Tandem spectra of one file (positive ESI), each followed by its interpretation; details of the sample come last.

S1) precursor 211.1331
> 50 %: 133.1014 [C10H13+ (C2H6O3 lost)], 151.1120 [C10H15O+ (C2H4O2 lost)]. 15–50 %: 105.0700 [C8H9+], 109.1013 [C8H13+], 147.1170 [C11H15+ (CH2O2 + H2O lost)], 149.0600, 155.0704 [C8H11O3+ (C4H8 lost)], 170.0814, 193.1225 [C12H17O2+ (H2O lost)], 211.1331 [C12H19O3+ (precursor)].
Annotation?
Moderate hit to Jasmonic acid, CCC=CCC1C(=O)CCC1CC(=O)O; C12H18O3 as [M+H]+. The formula is firmer than the structure. Class: Fatty Acyls. tR 132 s.

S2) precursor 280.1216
> 50 %: 120.0116 [C3H6NO2S+]. 15–50 %: 95.0857 [C7H11+], 244.1005 [C11H18NO3S+ (2 H2O lost)]. 4–15 %: 74.0062 [C2H4NS+], 114.0915 [C6H12NO+], 123.0806 [C8H11O+], 131.1181, 216.1057 [C10H18NO2S+ (CH2O2 + H2O lost)], 262.1111 [C11H20NO4S+ (H2O lost)], 280.1214 [C11H22NO5S+ (precursor)].
What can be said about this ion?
C11H22NO5S+; most likely C11H21NO5S as [M+H]+. No structure assigned. Likely class: Carboxylic acids and derivatives. tR 132 s.
Possible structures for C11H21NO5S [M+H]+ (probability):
CCCCCC(O)C(SCC(N)C(=O)O)C(=O)O (in silico) (15%)
other (85%)

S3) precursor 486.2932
> 50 %: 70.0655 [C4H8N+], 215.1393 [C10H19N2O3+]. 15–50 %: 86.0966 [C5H12N+], 130.0653 [C9H8N+], 157.0974 [C7H13N2O2+], 185.0922 [C8H13N2O3+], 302.1714 [C13H24N3O5+]. 4–15 %: 157.1337 [C8H17N2O+], 185.1286 [C9H17N2O2+], 216.1430.
What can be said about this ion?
C22H40N5O7+; most likely C22H39N5O7 as [M+H]+. No structure assigned. tR 133 s.
Possible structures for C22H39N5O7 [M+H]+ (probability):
CC(C)CC(NC(=O)C(C)N)C(=O)NC(CO)C(=O)N1CCCC1C(=O)NC(C(=O)O)C(C)C (in silico) (6%)
CC(C)CC(N)C(=O)NC(C)C(=O)NC(CO)C(=O)N1CCCC1C(=O)NC(C(=O)O)C(C)C (in silico) (6%)
other (88%)

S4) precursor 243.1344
> 50 %: 86.0966 [C5H12N+], 130.0864 [C6H12NO2+]. 15–50 %: 70.0655 [C4H8N+], 84.0446 [C4H6NO+], 132.1020 [C6H14NO2+], 197.1286 [C10H17N2O2+ (CH2O2 lost)]. 4–15 %: 129.0660 [C5H9N2O2+], 141.0659, 228.1021, 243.1342 [C11H19N2O4+ (precursor)].
What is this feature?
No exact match. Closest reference: Pyroglutamylvaline, CC(C)C(NC(=O)C1CCC(=O)N1)C(=O)O ([M+H]+ 229.1183), shifted by +14.0157 (+CH2). Formula C11H18N2O4, [M+H]+. Suggests one more CH2 (methylated form or homolog). Treat the relationship as a lead only. tR 133 s.

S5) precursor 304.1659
> 50 %: 72.0811 [C4H10N+], 188.0708 [C11H10NO2+], 205.0974 [C11H13N2O2+ (C5H9NO lost)]. 15–50 %: 159.0919 [C10H11N2+], 269.1750. 4–15 %: 144.0810 [C10H10N+], 189.0742, 202.1075, 287.1393 [C16H19N2O3+ (NH3 lost)], 304.1653 [C16H22N3O3+ (precursor)].
What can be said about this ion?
Formula C16H21N3O3, ion [M+H]+. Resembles Val-trp (CC(C)C(N)C(=O)NC(Cc1c[nH]c2ccccc12)C(=O)O) but not peak for peak; possibly an isomer. tR 133 s.

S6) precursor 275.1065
> 50 %: 116.0707 [C5H10NO2+]. 15–50 %: 70.0655 [C4H8N+], 104.0529 [C4H10NS+]. 4–15 %: 56.0500 [C3H6N+], 117.0740. ≤ 4 %: 61.0111, 247.1114.
Annotation?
C11H19N2O4S+; most likely C11H18N2O4S as [M+H]+. No structure assigned. Likely class: Carboxylic acids and derivatives. tR 134 s.
Possible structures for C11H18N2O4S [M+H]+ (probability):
CSCCC(NC=O)C(=O)N1CCCC1C(=O)O (in silico) (23%)
other (77%)

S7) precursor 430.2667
> 50 %: 86.0966 [C5H12N+]. 15–50 %: 70.0655 [C4H8N+], 72.0811 [C4H10N+], 116.0707 [C5H10NO2+], 132.1021 [C6H14NO2+], 171.1129 [C8H15N2O2+], 228.1346 [C10H18N3O3+], 271.1767 [C12H23N4O3+]. 4–15 %: 187.1079 [C8H15N2O3+], 299.1716 [C13H23N4O4+].
Annotation?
Best ion formula, uncertain: C19H36N5O6+. tR 134 s.

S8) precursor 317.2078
> 50 %: 84.0810 [C5H10N+]. 15–50 %: 70.0655 [C4H8N+], 86.0966 [C5H12N+], 100.0758 [C5H10NO+], 130.0865 [C6H12NO2+], 145.0973 [C6H13N2O2+], 146.1178 [C7H16NO2+], 158.0816 [C7H12NO3+], 254.1755 [C14H24NO3+ (CH5NO2 lost)], 317.2068 [C15H29N2O5+ (precursor)].
Best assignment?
C15H29N2O5+; most likely C15H28N2O5 as [M+H]+. No structure assigned. tR 135 s.
Possible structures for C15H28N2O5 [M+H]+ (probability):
9-[[(5S)-5-amino-5-carboxypentyl]amino]-9-oxononanoic acid, NC(CCCCNC(=O)CCCCCCCC(=O)O)C(=O)O (17%)
9-[[(1S)-5-amino-1-carboxypentyl]amino]-9-oxononanoic acid, NCCCCC(NC(=O)CCCCCCCC(=O)O)C(=O)O (in silico) (5%)
other (78%)

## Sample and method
Species: Mus musculus
MS platform: Q Exactive
Preparation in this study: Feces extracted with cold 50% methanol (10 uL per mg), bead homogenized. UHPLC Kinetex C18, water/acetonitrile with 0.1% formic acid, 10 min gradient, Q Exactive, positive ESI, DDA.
Material: feces
Method: C18 positive mode DDA Q Exactive
Title: Maternal Infant Mouse Antibiotics
